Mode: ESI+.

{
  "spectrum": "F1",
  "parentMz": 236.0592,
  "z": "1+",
  "peakList": [[142.0500,1000,"C6H8NO3+ loss of C2H6O2S"],[188.0556,627,"C7H10NO5+ loss of CH4S"],[159.0655,398,"C7H11O4+ loss of CH3NOS"],[170.0450,375,"C7H8NO4+ loss of CH6OS"],[190.0533,308,"C7H12NO3S+ loss of CH2O2"],[98.0601,123,"C5H8NO+"],[104.0530,121,"C4H10NS+"],[190.1226,106],[124.0397,67,"C6H6NO2+"],[218.0465,41],[218.0806,33]]
}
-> Likely formula C8H13NO5S ([M+H]+, ion C8H14NO5S+). Class: Carboxylic acids and derivatives. RT = 59 s.
Possible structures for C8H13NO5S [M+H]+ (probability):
2-[(2-carboxyacetyl)amino]-4-methylsulfanylbutanoic acid, CSCCC(NC(=O)CC(=O)O)C(=O)O (in silico): 14%
CSCC(NC(=O)C(C)C(=O)O)C(=O)O: 3%
none of these: 83%

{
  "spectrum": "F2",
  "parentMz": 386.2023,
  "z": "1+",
  "peakList": [[85.0285,1000,"C4H5O2+"],[145.0496,840,"C6H9O4+"],[97.0285,753,"C5H5O2+"],[127.0390,480,"C6H7O3+"],[133.0496,413,"C5H9O4+"],[115.0388,384,"C5H7O3+"],[163.0603,265,"C6H11O5+"],[179.1279,237,"C8H19O4+"],[241.0709,208],[224.1281,190,"C12H18NO3+"],[259.0809,182],[295.1023,165],[206.1176,151,"C12H16NO2+"],[107.0702,144,"C4H11O3+"]]
}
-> Likely formula C15H28O10 ([M+NH4]+, ion C15H32NO10+). RT = 56 s.
Possible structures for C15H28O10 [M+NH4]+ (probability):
CCCCOC1OC(COC2OCC(O)C(O)C2O)C(O)C(O)C1O (in silico): 7%
CCC(C)OC1OC(COC2OCC(O)C(O)C2O)C(O)C(O)C1O (in silico): 5%
CC(C)COC1OC(COC2OCC(O)C(O)C2O)C(O)C(O)C1O (in silico): 4%
none of these: 84%

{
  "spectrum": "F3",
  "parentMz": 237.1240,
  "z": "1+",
  "peakList": [[91.0543,1000,"C7H7+"],[108.0808,381,"C7H10N+"],[220.0971,358,"C12H14NO3+ loss of NH3"],[84.0446,207,"C4H6NO+"],[237.1239,105,"C12H17N2O3+ precursor"],[191.1180,82,"C11H15N2O+ loss of CH2O2"],[130.0500,60,"C5H8NO3+"],[172.9430,31]]
}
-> Likely formula C12H16N2O3 ([M+H]+, ion C12H17N2O3+). Class: Carboxylic acids and derivatives. RT = 66 s.
Possible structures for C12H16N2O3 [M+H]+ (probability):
2-amino-5-(benzylamino)-5-oxopentanoic acid, NC(CCC(=O)NCc1ccccc1)C(=O)O (in silico): 22%
none of these: 78%

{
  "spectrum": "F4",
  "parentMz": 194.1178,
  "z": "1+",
  "peakList": [[194.1176,1000,"C11H16NO2+ precursor"],[135.0441,410,"C8H7O2+ loss of C3H9N"],[91.0543,117,"C7H7+"],[176.1068,36,"C11H14NO+ loss of H2O"],[107.0492,33,"C7H7O+ loss of C4H9NO"],[176.0708,25],[148.1123,13]]
}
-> Ion formula C11H16NO2+; adduct and structure open. RT = 41 s

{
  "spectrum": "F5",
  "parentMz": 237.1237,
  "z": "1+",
  "peakList": [[91.0543,1000,"C7H7+"],[108.0808,363,"C7H10N+"],[220.0971,299,"C12H14NO3+ loss of NH3"],[84.0446,209,"C4H6NO+"],[237.1236,90,"C12H17N2O3+ precursor"],[191.1180,80,"C11H15N2O+ loss of CH2O2"],[130.0499,74,"C5H8NO3+"]]
}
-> Likely formula C12H16N2O3 ([M+H]+, ion C12H17N2O3+). Class: Carboxylic acids and derivatives. RT = 71 s.
Possible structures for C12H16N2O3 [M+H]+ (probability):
2-amino-5-(benzylamino)-5-oxopentanoic acid, NC(CCC(=O)NCc1ccccc1)C(=O)O (in silico): 22%
none of these: 78%

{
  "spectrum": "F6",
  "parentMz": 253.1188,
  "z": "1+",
  "peakList": [[107.0492,1000,"C7H7O+"],[130.0499,402,"C5H8NO3+"],[253.1194,233,"C12H17N2O4+ precursor"],[147.0764,142,"C5H11N2O3+"],[84.0446,107,"C4H6NO+"],[235.1089,76,"C12H15N2O3+ loss of H2O"],[124.0757,66,"C7H10NO+"],[207.1129,38],[236.0921,34]]
}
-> Likely formula C12H16N2O4 ([M+H]+, ion C12H17N2O4+). Class: Carboxylic acids and derivatives. RT = 48 s.
Possible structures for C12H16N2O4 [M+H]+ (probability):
NC(CCC(=O)NCc1ccc(O)cc1)C(=O)O: 42%
NC(CCC(=O)NCc1ccccc1O)C(=O)O: 7%
none of these: 51%

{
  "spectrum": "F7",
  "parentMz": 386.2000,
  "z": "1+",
  "peakList": [[85.0286,1000,"C4H5O2+"],[145.0496,784,"C6H9O4+"],[97.0285,654,"C5H5O2+"],[127.0390,477,"C6H7O3+"],[133.0496,361,"C5H9O4+"],[115.0390,350,"C5H7O3+"],[163.0603,219,"C6H11O5+"],[259.0812,92],[109.0286,80,"C6H5O2+"],[241.0712,78],[91.0393,64,"C3H7O3+"],[99.0440,60,"C5H7O2+"],[223.0607,56],[295.1028,51]]
}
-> Likely formula C15H28O10 ([M+NH4]+, ion C15H32NO10+). RT = 86 s.
Possible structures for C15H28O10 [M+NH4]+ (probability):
CCCCOC1OC(COC2OCC(O)C(O)C2O)C(O)C(O)C1O (in silico): 7%
CCC(C)OC1OC(COC2OCC(O)C(O)C2O)C(O)C(O)C1O (in silico): 5%
CC(C)COC1OC(COC2OCC(O)C(O)C2O)C(O)C(O)C1O (in silico): 4%
none of these: 84%

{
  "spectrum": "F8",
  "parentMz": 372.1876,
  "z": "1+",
  "peakList": [[85.0286,1000,"C4H5O2+"],[145.0496,825,"C6H9O4+"],[97.0285,595,"C5H5O2+"],[127.0391,519,"C6H7O3+"],[133.0495,383,"C5H9O4+"],[115.0390,350,"C5H7O3+"],[192.1021,313,"C11H14NO2+"],[210.1126,300,"C11H16NO3+"],[163.0602,236,"C6H11O5+"],[259.0803,95,"C11H15O7+"],[109.0288,91,"C6H5O2+"],[241.0703,90,"C11H13O6+"],[91.0391,69,"C3H7O3+"],[223.0603,60]]
}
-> Ion formula C14H30NO10+; adduct and structure open. Class: Organooxygen compounds. RT = 42 s

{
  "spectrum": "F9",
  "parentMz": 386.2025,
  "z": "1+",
  "peakList": [[85.0286,1000,"C4H5O2+"],[145.0497,753,"C6H9O4+"],[97.0285,654,"C5H5O2+"],[127.0389,604,"C6H7O3+"],[133.0494,456,"C5H9O4+"],[115.0391,398,"C5H7O3+"],[163.0606,216,"C6H11O5+"],[259.0811,147],[109.0284,119,"C6H5O2+"],[295.1004,108],[241.0709,72],[223.0605,57],[206.1184,45,"C12H16NO2+"],[237.1341,44,"C10H21O6+"]]
}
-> Likely formula C15H28O10 ([M+NH4]+, ion C15H32NO10+). RT = 76 s.
Possible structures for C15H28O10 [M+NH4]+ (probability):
CCCCOC1OC(COC2OCC(O)C(O)C2O)C(O)C(O)C1O (in silico): 7%
CCC(C)OC1OC(COC2OCC(O)C(O)C2O)C(O)C(O)C1O (in silico): 5%
CC(C)COC1OC(COC2OCC(O)C(O)C2O)C(O)C(O)C1O (in silico): 4%
none of these: 84%

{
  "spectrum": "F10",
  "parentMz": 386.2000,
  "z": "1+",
  "peakList": [[85.0286,1000,"C4H5O2+"],[145.0496,605,"C6H9O4+"],[97.0284,532,"C5H5O2+"],[127.0390,447,"C6H7O3+"],[115.0390,330,"C5H7O3+"],[133.0494,293,"C5H9O4+"],[163.0602,196,"C6H11O5+"],[259.0807,126],[224.1279,110,"C12H18NO3+"],[241.0715,75],[109.0287,69,"C6H5O2+"],[237.1329,67,"C10H21O6+"],[295.1020,55],[223.0600,55]]
}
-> Likely formula C15H28O10 ([M+NH4]+, ion C15H32NO10+). RT = 81 s.
Possible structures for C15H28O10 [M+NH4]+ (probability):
CCCCOC1OC(COC2OCC(O)C(O)C2O)C(O)C(O)C1O (in silico): 7%
CCC(C)OC1OC(COC2OCC(O)C(O)C2O)C(O)C(O)C1O (in silico): 5%
CC(C)COC1OC(COC2OCC(O)C(O)C2O)C(O)C(O)C1O (in silico): 4%
none of these: 84%

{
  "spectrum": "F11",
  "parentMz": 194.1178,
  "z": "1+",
  "peakList": [[194.1176,1000,"C11H16NO2+ precursor"],[135.0440,599,"C8H7O2+ loss of C3H9N"],[107.0492,51,"C7H7O+ loss of C4H9NO"],[176.1074,31,"C11H14NO+ loss of H2O"]]
}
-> Ion formula C11H16NO2+; adduct and structure open. RT = 63 s

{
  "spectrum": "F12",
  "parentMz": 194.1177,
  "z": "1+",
  "peakList": [[194.1176,1000,"C11H16NO2+ precursor"],[135.0441,528,"C8H7O2+ loss of C3H9N"],[176.1077,57,"C11H14NO+ loss of H2O"],[107.0489,52,"C7H7O+ loss of C4H9NO"],[176.0704,17]]
}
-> Likely formula C11H15NO2 ([M+H]+, ion C11H16NO2+). RT = 48 s.
Possible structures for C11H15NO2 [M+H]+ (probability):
2-phenyl-2-(propylamino)acetic acid, CCCNC(C(=O)O)c1ccccc1: 14%
2-phenyl-2-(trimethylazaniumyl)acetate, C[N+](C)(C)C(C(=O)[O-])c1ccccc1: 7%
none of these: 79%

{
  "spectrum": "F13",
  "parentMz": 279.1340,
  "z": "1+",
  "peakList": [[133.0648,1000,"C9H9O+"],[130.0500,286,"C5H8NO3+"],[147.0764,188,"C5H11N2O3+"],[105.0699,104,"C8H9+"],[84.0445,59,"C4H6NO+"]]
}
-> Ion formula C14H19N2O4+; adduct and structure open. Class: Carboxylic acids and derivatives. RT = 85 s

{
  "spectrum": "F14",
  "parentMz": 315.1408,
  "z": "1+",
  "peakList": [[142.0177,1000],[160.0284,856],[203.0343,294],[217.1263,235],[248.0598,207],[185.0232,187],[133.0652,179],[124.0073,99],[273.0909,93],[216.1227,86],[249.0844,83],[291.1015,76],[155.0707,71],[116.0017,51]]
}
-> Not annotated. RT = 83 s

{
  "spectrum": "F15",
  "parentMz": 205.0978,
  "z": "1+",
  "peakList": [[188.0706,1000,"C11H10NO2+ loss of NH3"],[146.0600,848,"C9H8NO+ loss of C2H5NO"],[144.0808,142,"C10H10N+ loss of CH3NO2"],[118.0651,102,"C8H8N+ loss of C3H5NO2"],[159.0920,85,"C10H11N2+ loss of CH2O2"],[170.0603,52,"C11H8NO+ loss of H2O + NH3"],[132.0808,46,"C9H10N+ loss of C2H3NO2"]]
}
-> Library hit: Tryptophan; C11H12N2O2; [M+H]+; NC(Cc1c[nH]c2ccccc12)C(=O)O. The isomer O=C(O)CNCc1c[nH]c2ccccc12 fits about as well. (Organoheterocyclic compounds > Indoles and derivatives). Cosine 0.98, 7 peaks. RT = 78 s

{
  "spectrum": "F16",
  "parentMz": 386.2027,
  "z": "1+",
  "peakList": [[85.0286,1000,"C4H5O2+"],[145.0496,806,"C6H9O4+"],[97.0285,745,"C5H5O2+"],[127.0390,503,"C6H7O3+"],[133.0495,483,"C5H9O4+"],[115.0390,422,"C5H7O3+"],[163.0602,281,"C6H11O5+"],[259.0808,217],[241.0703,153],[295.1019,131],[109.0285,118,"C6H5O2+"],[223.0607,83],[224.1280,83,"C12H18NO3+"],[179.1281,55,"C8H19O4+"]]
}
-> Likely formula C15H28O10 ([M+NH4]+, ion C15H32NO10+). RT = 66 s.
Possible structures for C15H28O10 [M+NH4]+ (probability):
CCCCOC1OC(COC2OCC(O)C(O)C2O)C(O)C(O)C1O (in silico): 7%
CCC(C)OC1OC(COC2OCC(O)C(O)C2O)C(O)C(O)C1O (in silico): 5%
CC(C)COC1OC(COC2OCC(O)C(O)C2O)C(O)C(O)C1O (in silico): 4%
none of these: 84%

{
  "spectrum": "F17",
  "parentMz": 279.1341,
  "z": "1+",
  "peakList": [[133.0648,1000,"C9H9O+"],[130.0500,269,"C5H8NO3+"],[147.0764,184,"C5H11N2O3+"],[105.0699,82,"C8H9+"],[84.0445,55,"C4H6NO+"],[279.1351,48,"C14H19N2O4+ precursor"]]
}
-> Likely formula C14H18N2O4 ([M+H]+, ion C14H19N2O4+). Class: Carboxylic acids and derivatives. RT = 79 s.
Possible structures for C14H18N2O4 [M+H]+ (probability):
NC(=O)CCC(NCC=Cc1ccc(O)cc1)C(=O)O (in silico): 8%
NC(CCC(=O)NC1CCOc2ccccc21)C(=O)O (in silico): 5%
none of these: 87%

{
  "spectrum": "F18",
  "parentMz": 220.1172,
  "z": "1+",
  "peakList": [[90.0551,1000,"C3H8NO2+"],[202.1075,389,"C9H16NO4+ loss of H2O"],[184.0970,288,"C9H14NO3+ loss of 2 H2O"],[220.1168,205,"C9H18NO5+ precursor"],[116.0343,198,"C4H6NO3+ (*C(=O)NCCC(=O)O)"],[124.0758,169,"C7H10NO+ loss of C2H8O4"],[103.0753,87,"C5H11O2+ (*C(O)C(C)(C)CO)"],[142.0861,85,"C7H12NO2+ loss of C2H6O3"],[98.0239,80,"C4H4NO2+"],[85.0650,66,"C5H9O+"],[95.0492,44,"C6H7O+"],[174.1126,34,"C8H16NO3+ loss of CH2O2"]]
}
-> Neutral formula C9H17NO5 ([M+H]+); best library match pantothenic acid, SMILES CC(C)(CO)C(O)C(=O)NCCC(=O)O. Belongs to Organic oxygen compounds > Organooxygen compounds. RT = 44 s

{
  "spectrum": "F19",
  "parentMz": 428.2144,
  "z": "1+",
  "peakList": [[117.0911,1000,"C6H13O2+"],[99.0805,588,"C6H11O+"],[97.0286,373,"C5H5O2+"],[85.0285,334,"C4H5O2+"],[145.0495,252,"C6H9O4+"],[115.0390,230,"C5H7O3+"],[133.0495,217,"C5H9O4+"],[127.0391,196,"C6H7O3+"],[162.1276,189,"C11H16N+"],[81.0701,172,"C6H9+"],[266.1393,52,"C14H20NO4+"],[248.1279,44,"C14H18NO3+"],[241.0710,43],[386.0480,38]]
}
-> Likely formula C17H30O11 ([M+NH4]+, ion C17H34NO11+). RT = 83 s

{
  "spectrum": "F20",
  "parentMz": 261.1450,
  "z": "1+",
  "peakList": [[86.0966,1000,"C5H12N+"],[132.1020,519,"C6H14NO2+"],[84.0446,338,"C4H6NO+"],[198.1128,203,"C10H16NO3+ loss of CH5NO2"],[130.0500,183,"C5H8NO3+"],[244.1179,156,"C11H18NO5+ loss of NH3"],[261.1473,93,"C11H21N2O5+ precursor"]]
}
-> Level 2: gamma-Glutamylleucine | C11H20N2O5 | [M+H]+ | CC(C)CC(N=C(O)CCC(N)C(=O)O)C(=O)O Stereochemistry is not determined. Belongs to Carboxylic acids and derivatives. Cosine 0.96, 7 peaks. RT = 58 s

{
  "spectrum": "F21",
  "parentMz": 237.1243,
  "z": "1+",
  "peakList": [[91.0543,1000,"C7H7+"],[108.0808,335,"C7H10N+"],[220.0971,319,"C12H14NO3+ loss of NH3"],[84.0445,204,"C4H6NO+"],[237.1236,119,"C12H17N2O3+ precursor"],[130.0499,68,"C5H8NO3+"],[178.0863,55,"C10H12NO2+ loss of C2H5NO"],[190.9533,49],[191.1180,45,"C11H15N2O+ loss of CH2O2"]]
}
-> Likely formula C12H16N2O3 ([M+H]+, ion C12H17N2O3+). Class: Carboxylic acids and derivatives. RT = 82 s.
Possible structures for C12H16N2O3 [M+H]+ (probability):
2-amino-5-(benzylamino)-5-oxopentanoic acid, NC(CCC(=O)NCc1ccccc1)C(=O)O (in silico): 22%
none of these: 78%

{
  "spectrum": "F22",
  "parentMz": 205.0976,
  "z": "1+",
  "peakList": [[188.0707,1000,"C11H10NO2+ loss of NH3"],[146.0601,826,"C9H8NO+ loss of C2H5NO"],[144.0809,132,"C10H10N+ loss of CH3NO2"],[118.0651,107,"C8H8N+ loss of C3H5NO2"],[159.0919,79,"C10H11N2+ loss of CH2O2"],[132.0808,50,"C9H10N+ loss of C2H3NO2"],[170.0601,49,"C11H8NO+ loss of H2O + NH3"]]
}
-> Neutral formula C11H12N2O2 ([M+H]+); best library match Tryptophan, SMILES C(=O)(O)C(N)Cc1c[nH]c2ccccc12. Could also be O=C(O)CNCc1c[nH]c2ccccc12. Class: Indoles and derivatives. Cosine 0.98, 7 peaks. RT = 68 s

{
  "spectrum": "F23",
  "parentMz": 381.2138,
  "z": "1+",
  "peakList": [[213.1236,1000,"C10H17N2O3+"],[141.1023,814,"C7H13N2O+"],[169.0974,674,"C8H13N2O2+"],[310.1758,273,"C15H24N3O4+ loss of C3H5NO"],[116.0710,152,"C5H10NO2+"],[381.2124,151,"C18H29N4O5+ precursor"],[266.1502,109,"C13H20N3O3+"],[195.1134,73,"C10H15N2O2+"],[98.0604,60,"C5H8NO+"],[126.0554,38],[86.0601,35]]
}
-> Likely formula C18H28N4O5 ([M+H]+, ion C18H29N4O5+). Class: Polypeptides. RT = 64 s.
Possible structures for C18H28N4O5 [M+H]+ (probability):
CC(N)C(=O)N1CCCC1C(=O)N1CCCC1C(=O)N1CCCC1C(=O)O (in silico): 21%
none of these: 79%

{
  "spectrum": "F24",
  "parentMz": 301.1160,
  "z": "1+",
  "peakList": [[152.0319,1000,"C5H7NNaO3+"],[301.1157,780,"C14H18N2NaO4+ precursor"],[283.1052,528,"C14H16N2NaO3+ loss of H2O"],[151.0480,397,"C5H8N2NaO2+"],[133.0648,285,"C9H9O+"],[155.0469,200,"C9H8NaO+"],[124.0370,133,"C4H7NNaO2+"],[139.0393,40,"C7H7O3+"],[121.0286,34]]
}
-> Likely formula C14H18N2O4 ([M+Na]+, ion C14H18N2NaO4+). Class: Carboxylic acids and derivatives. RT = 82 s.
Possible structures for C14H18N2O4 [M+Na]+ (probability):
NC(=O)CCC(NCC=Cc1ccc(O)cc1)C(=O)O (in silico): 9%
NC(CCC(=O)NC1c2ccccc2CC1O)C(=O)O (in silico): 4%
none of these: 87%

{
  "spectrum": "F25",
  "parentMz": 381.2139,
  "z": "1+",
  "peakList": [[213.1238,1000,"C10H17N2O3+"],[141.1022,904,"C7H13N2O+"],[169.0974,639,"C8H13N2O2+"],[310.1750,255,"C15H24N3O4+ loss of C3H5NO"],[381.2112,170,"C18H29N4O5+ precursor"],[266.1505,132,"C13H20N3O3+"],[116.0707,127,"C5H10NO2+"],[195.1129,109,"C10H15N2O2+"],[126.0550,48,"C6H8NO2+"],[219.1145,35]]
}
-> Likely formula C18H28N4O5 ([M+H]+, ion C18H29N4O5+). Class: Polypeptides. RT = 53 s.
Possible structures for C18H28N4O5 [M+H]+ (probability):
CC(N)C(=O)N1CCCC1C(=O)N1CCCC1C(=O)N1CCCC1C(=O)O (in silico): 21%
none of these: 79%

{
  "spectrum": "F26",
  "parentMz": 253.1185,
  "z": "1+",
  "peakList": [[107.0492,1000,"C7H7O+"],[130.0500,461,"C5H8NO3+"],[147.0766,225,"C5H11N2O3+"],[253.1196,179,"C12H17N2O4+ precursor"],[84.0446,117,"C4H6NO+"],[101.0711,37],[235.1098,35],[207.1129,31]]
}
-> Ion formula C12H17N2O4+; adduct and structure open. Class: Carboxylic acids and derivatives. RT = 42 s

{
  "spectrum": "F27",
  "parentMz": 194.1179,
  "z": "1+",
  "peakList": [[194.1176,1000,"C11H16NO2+ precursor"],[135.0441,529,"C8H7O2+ loss of C3H9N"],[107.0492,35,"C7H7O+ loss of C4H9NO"],[176.1072,29,"C11H14NO+ loss of H2O"],[176.0708,23]]
}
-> Ion formula C11H16NO2+; adduct and structure open. RT = 58 s

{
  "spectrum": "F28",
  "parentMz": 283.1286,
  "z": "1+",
  "peakList": [[137.0598,1000,"C8H9O2+"],[130.0499,278,"C5H8NO3+"],[147.0765,219,"C5H11N2O3+"],[84.0445,52,"C4H6NO+"],[283.1295,41,"C13H19N2O5+ precursor"]]
}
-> Likely formula C13H18N2O5 ([M+H]+, ion C13H19N2O5+). Class: Carboxylic acids and derivatives. RT = 41 s.
Possible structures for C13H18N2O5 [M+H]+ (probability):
COc1cc(CNC(CCC(N)=O)C(=O)O)ccc1O: 13%
COc1cc(CNC(=O)CCC(N)C(=O)O)ccc1O (in silico): 6%
none of these: 81%

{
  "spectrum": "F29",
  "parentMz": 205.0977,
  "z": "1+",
  "peakList": [[188.0707,1000,"C11H10NO2+ loss of NH3"],[146.0601,825,"C9H8NO+ loss of C2H5NO"],[144.0809,133,"C10H10N+ loss of CH3NO2"],[118.0651,115,"C8H8N+ loss of C3H5NO2"],[159.0920,80,"C10H11N2+ loss of CH2O2"],[170.0602,48,"C11H8NO+ loss of H2O + NH3"],[132.0808,47,"C9H10N+ loss of C2H3NO2"]]
}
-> Level 2: Tryptophan | C11H12N2O2 | [M+H]+ | NC(Cc1c[nH]c2ccccc12)C(=O)O Ambiguous: O=C(O)CNCc1c[nH]c2ccccc12 fits too. (Indoles and derivatives). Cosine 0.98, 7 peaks. RT = 73 s

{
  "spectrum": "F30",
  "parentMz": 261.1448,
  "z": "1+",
  "peakList": [[86.0966,1000,"C5H12N+"],[132.1020,783,"C6H14NO2+"],[84.0446,360,"C4H6NO+"],[198.1127,200,"C10H16NO3+ loss of CH5NO2"],[244.1183,184,"C11H18NO5+ loss of NH3"],[130.0500,177,"C5H8NO3+"],[261.1450,176,"C11H21N2O5+ precursor"],[169.0858,44,"C9H13O3+ loss of C2H8N2O2"],[81.0701,42],[142.0501,37,"C6H8NO3+"]]
}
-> [M+H]+ of gamma-Glutamylleucine (C11H20N2O5); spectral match. N(=C(O)CCC(N)C(=O)O)C(CC(C)C)C(=O)O No standard was run, so an isomer is possible. (Carboxylic acids and derivatives). RT = 73 s

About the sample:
Organism or sample type: Cucumis melo
Mass spectrometer: Q Exactive
Run details: treatment: Pseudomonas 1606 and 3610 together; material: root
Title: bacterized plants
Repository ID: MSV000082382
